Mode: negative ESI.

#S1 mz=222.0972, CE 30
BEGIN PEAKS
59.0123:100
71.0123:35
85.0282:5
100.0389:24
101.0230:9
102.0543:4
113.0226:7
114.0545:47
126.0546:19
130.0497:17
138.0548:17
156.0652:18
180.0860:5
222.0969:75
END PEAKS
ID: Composition C8H16NO6-; not identified further. RT 443 s.
Fragment ions: 222.0969 = C8H16NO6- (precursor); 180.0860 = C6H14NO5-; 156.0652 = C7H10NO3-; 138.0548 = C7H8NO2-; 130.0497 = C5H8NO3-; 126.0546 = C6H8NO2-; 114.0545 = C5H8NO2-; 113.0226 = C5H5O3-; 102.0543 = C4H8NO2-; 101.0230 = C4H5O3-; 100.0389 = C4H6NO2-; 85.0282 = C4H5O2-; 71.0123 = C3H3O2-; 59.0123 = C2H3O2-

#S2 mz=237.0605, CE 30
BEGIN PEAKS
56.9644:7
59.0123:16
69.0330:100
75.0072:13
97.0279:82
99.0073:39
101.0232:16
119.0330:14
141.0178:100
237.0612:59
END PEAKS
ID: Composition C8H13O8-; not identified further. RT 429 s.
Fragment ions: 237.0612 = C8H13O8- (precursor); 141.0178 = C6H5O4-; 119.0330 = C4H7O4-; 101.0232 = C4H5O3-; 99.0073 = C4H3O3-; 97.0279 = C5H5O2-; 75.0072 = C2H3O3-; 69.0330 = C4H5O-; 59.0123 = C2H3O2-

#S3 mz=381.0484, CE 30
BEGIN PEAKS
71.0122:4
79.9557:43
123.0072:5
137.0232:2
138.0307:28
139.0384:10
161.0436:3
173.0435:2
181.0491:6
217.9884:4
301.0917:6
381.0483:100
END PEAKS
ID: Likely formula C13H18O11S ([M-H]-, ion C13H17O11S-). Class: Organic sulfuric acids and derivatives. RT 415 s.
Chance of each structure for C13H18O11S [M-H]-: COc1cc(OC2OC(CO)C(O)C(O)C2O)ccc1OS(=O)(=O)O (in silico) 13%; none of these 87%
Fragment ions: 381.0483 = C13H17O11S- (precursor); 301.0917 = C13H17O8-; 181.0491 = C9H9O4-; 161.0436 = C6H9O5-; 139.0384 = C7H7O3-; 138.0307 = C7H6O3-•; 71.0122 = C3H3O2-

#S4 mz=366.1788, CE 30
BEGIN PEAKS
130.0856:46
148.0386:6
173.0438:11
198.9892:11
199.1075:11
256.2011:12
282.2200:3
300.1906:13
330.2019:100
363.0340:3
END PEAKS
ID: Likely formula C15H29N3O5 ([M+Cl]-, ion C15H29ClN3O5-). RT 421 s.
Chance of each structure for C15H29N3O5 [M+Cl]-: Ser-Ile-Leu, CCC(C)C(NC(=O)C(N)CO)C(=O)NC(CC(C)C)C(=O)O 8%; Ser-Leu-Leu, CC(C)CC(NC(=O)C(CC(C)C)NC(=O)C(N)CO)C(=O)O 5%; none of these 87%
Fragment ions: 330.2019 = C15H28N3O5-; 300.1906 = C14H26N3O4-; 256.2011 = C13H26N3O2-; 199.1075 = C9H15N2O3-; 198.9892 = C7H4ClN2O3-; 173.0438 = C7H9O5-; 148.0386 = C8H6NO2-; 130.0856 = C6H12NO2-

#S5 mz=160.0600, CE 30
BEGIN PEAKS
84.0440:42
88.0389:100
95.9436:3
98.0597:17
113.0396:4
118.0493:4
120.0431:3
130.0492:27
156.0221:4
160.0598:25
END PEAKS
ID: Likely formula C6H11NO4 ([M-H]-, ion C6H10NO4-). Class: Carboxylic acids and derivatives. RT 430 s.
Chance of each structure for C6H11NO4 [M-H]-: 2-acetamido-3-hydroxy-2-methylpropanoic acid, CC(=O)NC(C)(CO)C(=O)O 25%; 2-[acetyl(methyl)amino]-3-hydroxypropanoic acid, CC(=O)N(C)C(CO)C(=O)O 5%; none of these 70%
Fragment ions: 160.0598 = C6H10NO4- (precursor); 130.0492 = C5H8NO3-; 118.0493 = C4H8NO3-; 98.0597 = C5H8NO-; 88.0389 = C3H6NO2-; 84.0440 = C4H6NO-

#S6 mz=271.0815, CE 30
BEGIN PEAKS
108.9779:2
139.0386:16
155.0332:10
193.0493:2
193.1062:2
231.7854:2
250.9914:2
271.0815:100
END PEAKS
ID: Tentative composition C12H15O7-. RT 444 s.
Fragment ions: 271.0815 = C12H15O7- (precursor); 193.0493 = C10H9O4-; 155.0332 = C7H7O4-; 139.0386 = C7H7O3-; 108.9779 = CHO6-

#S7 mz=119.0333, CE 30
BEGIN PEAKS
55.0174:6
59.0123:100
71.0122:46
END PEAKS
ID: Composition C4H7O4-; not identified further. RT 474 s.
Fragment ions: 71.0122 = C3H3O2-; 59.0123 = C2H3O2-; 55.0174 = C3H3O-

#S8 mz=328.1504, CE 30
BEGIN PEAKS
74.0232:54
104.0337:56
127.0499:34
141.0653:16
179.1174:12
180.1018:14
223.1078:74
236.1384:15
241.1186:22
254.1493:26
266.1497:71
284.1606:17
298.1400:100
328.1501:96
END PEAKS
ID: Likely formula C14H23N3O6 ([M-H]-, ion C14H22N3O6-). RT 442 s.
Fragment ions: 328.1501 = C14H22N3O6- (precursor); 298.1400 = C13H20N3O5-; 284.1606 = C13H22N3O4-; 266.1497 = C13H20N3O3-; 254.1493 = C12H20N3O3-; 241.1186 = C11H17N2O4-; 236.1384 = C12H18N3O2-; 223.1078 = C11H15N2O3-; 180.1018 = C10H14NO2-; 179.1174 = C10H15N2O-; 141.0653 = C6H9N2O2-; 127.0499 = C5H7N2O2-; 104.0337 = C3H6NO3-; 74.0232 = C2H4NO2-

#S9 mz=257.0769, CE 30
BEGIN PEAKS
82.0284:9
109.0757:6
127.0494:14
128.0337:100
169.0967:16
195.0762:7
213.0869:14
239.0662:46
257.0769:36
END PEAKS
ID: Composition C10H13N2O6-; not identified further. RT 477 s.
Fragment ions: 257.0769 = C10H13N2O6- (precursor); 239.0662 = C10H11N2O5-; 213.0869 = C9H13N2O4-; 195.0762 = C9H11N2O3-; 169.0967 = C8H13N2O2-; 128.0337 = C5H6NO3-; 127.0494 = C5H7N2O2-; 109.0757 = C6H9N2-; 82.0284 = C4H4NO-

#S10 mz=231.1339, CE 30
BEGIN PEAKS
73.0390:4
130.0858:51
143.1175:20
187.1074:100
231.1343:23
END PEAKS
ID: Likely formula C10H20N2O4 ([M-H]-, ion C10H19N2O4-). Class: Carboxylic acids and derivatives. RT 466 s.
Chance of each structure for C10H20N2O4 [M-H]-: Threonylleucine, CC(C)CC(NC(=O)C(N)C(C)O)C(=O)O 30%; Thr-Ile, CCC(C)C(NC(=O)C(N)C(C)O)C(=O)O 20%; none of these 50%
Fragment ions: 231.1343 = C10H19N2O4- (precursor); 187.1074 = C8H15N2O3-; 143.1175 = C7H15N2O-; 130.0858 = C6H12NO2-

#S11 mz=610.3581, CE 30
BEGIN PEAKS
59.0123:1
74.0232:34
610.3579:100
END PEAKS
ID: Likely formula C32H53NO10 ([M-H]-, ion C32H52NO10-). RT 417 s.
Chance of each structure for C32H53NO10 [M-H]-: CC(CCC(=O)NCC(=O)O)C1CCC2C3CCC4CC(OC5OC(CO)C(O)C(O)C5O)CCC4(C)C3CC(O)C12C 29%; CC(CCC(=O)NCC(=O)O)C1CCC2C3C(O)CC4CC(OC5OC(CO)C(O)C(O)C5O)CCC4(C)C3CCC12C (in silico) 7%; none of these 64%
Fragment ions: 610.3579 = C32H52NO10- (precursor); 74.0232 = C2H4NO2-; 59.0123 = C2H3O2-

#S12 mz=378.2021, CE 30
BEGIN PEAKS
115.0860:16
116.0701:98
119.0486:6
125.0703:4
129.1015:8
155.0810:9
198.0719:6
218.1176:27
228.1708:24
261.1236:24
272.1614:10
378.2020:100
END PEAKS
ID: Composition C19H28N3O5-; not identified further. RT 419 s.
Fragment ions: 378.2020 = C19H28N3O5- (precursor); 272.1614 = C17H22NO2-; 261.1236 = C14H17N2O3-; 218.1176 = C13H16NO2-; 155.0810 = C7H11N2O2-; 129.1015 = C6H13N2O-; 125.0703 = C6H9N2O-; 119.0486 = C8H7O-; 116.0701 = C5H10NO2-; 115.0860 = C5H11N2O-

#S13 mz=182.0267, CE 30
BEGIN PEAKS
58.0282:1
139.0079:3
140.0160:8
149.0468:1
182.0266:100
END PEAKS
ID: Likely formula C8H9NO2S ([M-H]-, ion C8H8NO2S-). RT 461 s.
Chance of each structure for C8H9NO2S [M-H]-: N-(4-hydroxy-3-sulfanylphenyl)acetamide, CC(=O)Nc1ccc(O)c(S)c1 19%; N-(3-hydroxy-4-sulfanylphenyl)acetamide, CC(=O)Nc1ccc(S)c(O)c1 (in silico) 3%; none of these 78%
Fragment ions: 182.0266 = C8H8NO2S- (precursor); 140.0160 = C6H6NOS-; 139.0079 = C6H5NOS-•; 58.0282 = C2H4NO-

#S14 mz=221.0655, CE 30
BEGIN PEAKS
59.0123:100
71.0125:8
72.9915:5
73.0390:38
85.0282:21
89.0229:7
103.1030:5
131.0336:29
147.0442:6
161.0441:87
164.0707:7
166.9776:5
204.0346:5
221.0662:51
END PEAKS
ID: Composition C8H13O7-; not identified further. RT 466 s.
Fragment ions: 221.0662 = C8H13O7- (precursor); 161.0441 = C6H9O5-; 131.0336 = C5H7O4-; 89.0229 = C3H5O3-; 85.0282 = C4H5O2-; 72.9915 = C2HO3-; 71.0125 = C3H3O2-; 59.0123 = C2H3O2-

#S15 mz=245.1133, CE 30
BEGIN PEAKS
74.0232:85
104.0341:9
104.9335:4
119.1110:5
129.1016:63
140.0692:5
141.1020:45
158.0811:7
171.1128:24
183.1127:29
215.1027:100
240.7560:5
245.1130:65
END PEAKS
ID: Likely formula C10H18N2O5 ([M-H]-, ion C10H17N2O5-). Class: Carboxylic acids and derivatives. RT 420 s.
Chance of each structure for C10H18N2O5 [M-H]-: CC(=O)NC(C(=O)NC(CO)C(=O)O)C(C)C (in silico) 18%; none of these 82%
Fragment ions: 245.1130 = C10H17N2O5- (precursor); 215.1027 = C9H15N2O4-; 183.1127 = C9H15N2O2-; 171.1128 = C8H15N2O2-; 158.0811 = C7H12NO3-; 141.1020 = C7H13N2O-; 140.0692 = C7H10NO2-; 129.1016 = C6H13N2O-; 104.0341 = C3H6NO3-; 74.0232 = C2H4NO2-

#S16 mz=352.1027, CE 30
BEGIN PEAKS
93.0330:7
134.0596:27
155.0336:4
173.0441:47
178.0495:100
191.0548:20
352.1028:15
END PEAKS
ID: Composition C16H18NO8-; not identified further. Class: Organooxygen compounds. RT 414 s.
Fragment ions: 352.1028 = C16H18NO8- (precursor); 191.0548 = C7H11O6-; 178.0495 = C9H8NO3-; 173.0441 = C7H9O5-; 155.0336 = C7H7O4-; 134.0596 = C8H8NO-; 93.0330 = C6H5O-

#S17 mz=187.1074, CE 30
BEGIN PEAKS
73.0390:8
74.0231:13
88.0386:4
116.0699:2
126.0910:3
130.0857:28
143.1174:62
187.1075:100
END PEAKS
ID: Composition C8H15N2O3-; not identified further. Class: Carboxylic acids and derivatives. RT 471 s.
Fragment ions: 187.1075 = C8H15N2O3- (precursor); 143.1174 = C7H15N2O-; 130.0857 = C6H12NO2-; 126.0910 = C7H12NO-; 88.0386 = C3H6NO2-; 74.0231 = C2H4NO2-; 73.0390 = C2H5N2O-

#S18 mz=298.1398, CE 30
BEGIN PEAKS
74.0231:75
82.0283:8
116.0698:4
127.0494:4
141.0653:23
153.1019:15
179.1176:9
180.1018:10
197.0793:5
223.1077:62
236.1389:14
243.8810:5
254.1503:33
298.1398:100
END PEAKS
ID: Composition C13H20N3O5-; not identified further. RT 414 s.
Fragment ions: 298.1398 = C13H20N3O5- (precursor); 254.1503 = C12H20N3O3-; 236.1389 = C12H18N3O2-; 223.1077 = C11H15N2O3-; 197.0793 = C10H13O4-; 180.1018 = C10H14NO2-; 179.1176 = C10H15N2O-; 153.1019 = C8H13N2O-; 141.0653 = C6H9N2O2-; 127.0494 = C5H7N2O2-; 116.0698 = C5H10NO2-; 82.0283 = C4H4NO-; 74.0231 = C2H4NO2-

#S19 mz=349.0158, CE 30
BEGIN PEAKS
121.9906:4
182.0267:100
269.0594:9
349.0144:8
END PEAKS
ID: Likely formula C11H14N2O7S2 ([M-H]-, ion C11H13N2O7S2-). Class: Carboxylic acids and derivatives. RT 458 s.
Chance of each structure for C11H14N2O7S2 [M-H]-: CC(=O)Nc1ccc(OS(=O)(=O)O)c(SCC(N)C(=O)O)c1 (in silico) 16%; NC(CSC(Cc1ccc(OS(=O)(=O)O)cc1)=NO)C(=O)O (in silico) 3%; none of these 81%
Fragment ions: 349.0144 = C11H13N2O7S2- (precursor); 269.0594 = C11H13N2O4S-; 182.0267 = C8H8NO2S-

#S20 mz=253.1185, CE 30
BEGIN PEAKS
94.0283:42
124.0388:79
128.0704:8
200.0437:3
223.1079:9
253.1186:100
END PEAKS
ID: Likely formula C12H18N2O4 ([M-H]-, ion C12H17N2O4-). RT 444 s.
Chance of each structure for C12H18N2O4 [M-H]-: pyrraline, NC(CCCCn1c(C=O)ccc1CO)C(=O)O 23%; Pyridosine, Cc1cc(=O)c(O)cn1CCCCC(N)C(=O)O 6%; NC(CCCC[n+]1cc([O-])cc(CO)c1)C(=O)O 3%; CCCCC(Nn1c(C=O)ccc1CO)C(=O)O 3%; none of these 65%
Fragment ions: 253.1186 = C12H17N2O4- (precursor); 223.1079 = C11H15N2O3-; 128.0704 = C6H10NO2-; 124.0388 = C6H6NO2-; 94.0283 = C5H4NO-

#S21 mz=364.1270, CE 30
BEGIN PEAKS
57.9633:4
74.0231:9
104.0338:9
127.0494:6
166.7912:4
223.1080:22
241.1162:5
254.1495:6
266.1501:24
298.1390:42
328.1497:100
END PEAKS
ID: Likely formula C14H23N3O6 ([M+Cl]-, ion C14H23ClN3O6-). RT 442 s.
Chance of each structure for C14H23N3O6 [M+Cl]-: CCC(C)C(NC(=O)C1CCC(=O)N1)C(=O)NC(CO)C(=O)O (in silico) 9%; CC(C)CC(NC(=O)C1CCC(=O)N1)C(=O)NC(CO)C(=O)O (in silico) 6%; none of these 85%
Fragment ions: 328.1497 = C14H22N3O6-; 298.1390 = C13H20N3O5-; 266.1501 = C13H20N3O3-; 254.1495 = C12H20N3O3-; 241.1162 = C11H17N2O4-; 127.0494 = C5H7N2O2-; 104.0338 = C3H6NO3-; 74.0231 = C2H4NO2-

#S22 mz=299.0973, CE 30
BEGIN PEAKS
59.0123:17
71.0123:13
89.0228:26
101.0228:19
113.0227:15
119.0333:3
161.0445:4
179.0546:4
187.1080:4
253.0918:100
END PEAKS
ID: Composition C10H19O10-; not identified further. Class: Glycerolipids. RT 476 s.
Fragment ions: 253.0918 = C9H17O8-; 179.0546 = C6H11O6-; 161.0445 = C6H9O5-; 113.0227 = C5H5O3-; 101.0228 = C4H5O3-; 89.0228 = C3H5O3-; 71.0123 = C3H3O2-; 59.0123 = C2H3O2-

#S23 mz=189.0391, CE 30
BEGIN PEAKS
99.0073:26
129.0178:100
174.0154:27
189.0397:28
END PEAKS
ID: Composition C7H9O6-; not identified further. RT 443 s.
Fragment ions: 189.0397 = C7H9O6- (precursor); 174.0154 = C6H6O6-•; 129.0178 = C5H5O4-; 99.0073 = C4H3O3-

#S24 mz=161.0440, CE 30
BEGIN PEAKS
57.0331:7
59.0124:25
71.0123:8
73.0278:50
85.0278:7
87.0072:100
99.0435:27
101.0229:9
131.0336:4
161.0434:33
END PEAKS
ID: Composition C6H9O5-; not identified further. RT 438 s.
Fragment ions: 161.0434 = C6H9O5- (precursor); 131.0336 = C5H7O4-; 101.0229 = C4H5O3-; 99.0435 = C5H7O2-; 87.0072 = C3H3O3-; 85.0278 = C4H5O2-; 73.0278 = C3H5O2-; 71.0123 = C3H3O2-; 59.0124 = C2H3O2-; 57.0331 = C3H5O-

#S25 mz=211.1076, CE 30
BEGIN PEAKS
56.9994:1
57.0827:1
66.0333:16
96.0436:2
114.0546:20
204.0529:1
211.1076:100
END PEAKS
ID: Likely formula C10H16N2O3 ([M-H]-, ion C10H15N2O3-). Class: Carboxylic acids and derivatives. RT 481 s.
Chance of each structure for C10H16N2O3 [M-H]-: Pro-Pro, O=C(O)C1CCCN1C(=O)C1CCCN1 46%; none of these 54%
Fragment ions: 211.1076 = C10H15N2O3- (precursor); 114.0546 = C5H8NO2-; 96.0436 = C5H6NO-; 66.0333 = C4H4N-

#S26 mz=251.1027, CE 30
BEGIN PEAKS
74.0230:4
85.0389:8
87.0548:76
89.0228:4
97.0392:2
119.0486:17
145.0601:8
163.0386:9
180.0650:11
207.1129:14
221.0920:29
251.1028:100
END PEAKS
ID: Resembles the [M-H]- spectrum of Val-Tyr (CC(C)C(N)C(=O)NC(Cc1ccc(O)cc1)C(=O)O, m/z 279.1350); the precursor differs by -C2H4. (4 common, 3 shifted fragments) Ion C12H15N2O4-, neutral C12H16N2O4. The link is tentative. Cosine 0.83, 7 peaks. RT 480 s.
Fragment ions: 251.1028 = C12H15N2O4- (precursor); 207.1129 = C11H15N2O2-; 180.0650 = C9H10NO3-; 163.0386 = C9H7O3-; 145.0601 = C5H9N2O3-; 119.0486 = C8H7O-; 87.0548 = C3H7N2O-; 74.0230 = C2H4NO2-

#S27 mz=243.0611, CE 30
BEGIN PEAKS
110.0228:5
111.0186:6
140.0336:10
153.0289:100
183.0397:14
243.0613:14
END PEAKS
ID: Level 2: Pseudouridine | C9H12N2O6 | [M-H]- | OCC1OC(c2cnc(O)nc2O)C(O)C1O. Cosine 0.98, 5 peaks. RT 428 s.
Fragment ions: 243.0613 = C9H11N2O6- (precursor); 183.0397 = C7H7N2O4-; 153.0289 = C6H5N2O3-; 140.0336 = C6H6NO3-; 111.0186 = C4H3N2O2- (*c1cnc(O)nc1O); 110.0228 = C5H4NO2-

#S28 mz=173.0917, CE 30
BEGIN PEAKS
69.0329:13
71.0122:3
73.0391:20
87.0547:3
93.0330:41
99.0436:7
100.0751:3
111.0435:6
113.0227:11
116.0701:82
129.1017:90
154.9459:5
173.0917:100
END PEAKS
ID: Tentative: Gly-Val (C7H14N2O3, [M-H]-), CC(C)C(N=C(O)CN)C(=O)O, or a close isomer. Belongs to Organic acids and derivatives > Carboxylic acids and derivatives. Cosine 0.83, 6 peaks. RT 482 s.
Fragment ions: 173.0917 = C7H13N2O3- (precursor); 129.1017 = C6H13N2O-; 116.0701 = C5H10NO2-; 100.0751 = C5H10NO-; 73.0391 = C2H5N2O-

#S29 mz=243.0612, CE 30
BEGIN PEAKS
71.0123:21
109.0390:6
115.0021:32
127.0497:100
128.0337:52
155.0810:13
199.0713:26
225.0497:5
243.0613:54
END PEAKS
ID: Composition C9H11N2O6-; not identified further. RT 482 s.
Fragment ions: 243.0613 = C9H11N2O6- (precursor); 225.0497 = C9H9N2O5-; 199.0713 = C8H11N2O4-; 155.0810 = C7H11N2O2-; 128.0337 = C5H6NO3-; 127.0497 = C5H7N2O2-; 115.0021 = C4H3O4-; 109.0390 = C5H5N2O-; 71.0123 = C3H3O2-

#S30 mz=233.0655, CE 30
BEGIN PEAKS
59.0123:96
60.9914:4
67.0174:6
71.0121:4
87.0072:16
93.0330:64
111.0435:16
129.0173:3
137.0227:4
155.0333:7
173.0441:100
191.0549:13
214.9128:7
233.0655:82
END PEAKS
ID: Composition C9H13O7-; not identified further. Class: Organooxygen compounds. RT 458 s.
Fragment ions: 233.0655 = C9H13O7- (precursor); 191.0549 = C7H11O6-; 173.0441 = C7H9O5-; 155.0333 = C7H7O4-; 137.0227 = C7H5O3-; 111.0435 = C6H7O2-; 93.0330 = C6H5O-; 87.0072 = C3H3O3-; 67.0174 = C4H3O-; 59.0123 = C2H3O2-

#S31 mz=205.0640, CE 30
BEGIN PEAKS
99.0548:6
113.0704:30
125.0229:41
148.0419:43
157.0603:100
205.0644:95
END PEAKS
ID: Glycylmethionine, CSCCC(NC(=O)CN)C(=O)O or a close isomer (C7H14N2O3S, [M-H]-). Class: Carboxylic acids and derivatives. RT 482 s.
Chance of each structure for C7H14N2O3S [M-H]-: Glycylmethionine, CSCCC(NC(=O)CN)C(=O)O 92%; none of these 8%
Fragment ions: 205.0644 = C7H13N2O3S- (precursor); 157.0603 = C6H9N2O3-; 148.0419 = C5H10NO2S-; 125.0229 = C6H5O3-; 113.0704 = C5H9N2O-; 99.0548 = C4H7N2O-

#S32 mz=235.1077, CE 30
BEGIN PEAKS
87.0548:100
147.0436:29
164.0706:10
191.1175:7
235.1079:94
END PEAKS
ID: [M-H]-, C12H16N2O3, O=C(NC(Cc1ccccc1)C(=O)O)C(C)N, Ala-phe [level 2]. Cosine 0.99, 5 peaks. RT 454 s.
Fragment ions: 235.1079 = C12H15N2O3- (precursor); 191.1175 = C11H15N2O-; 164.0706 = C9H10NO2- (*NC(Cc1ccccc1)C(=O)O); 147.0436 = C9H7O2- (*C(Cc1ccccc1)C(=O)O); 87.0548 = C3H7N2O-

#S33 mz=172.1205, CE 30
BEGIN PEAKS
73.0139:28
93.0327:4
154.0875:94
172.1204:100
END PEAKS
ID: Not annotated. RT 420 s.

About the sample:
Organism or sample type: Homo sapiens
Acquired on: Thermo Q Exactive Plus Orbitrap
This injection: material: jejunum lumen supernatant; method: HILIC, negative mode; time: time point 11; factor: Time point 11
Dataset: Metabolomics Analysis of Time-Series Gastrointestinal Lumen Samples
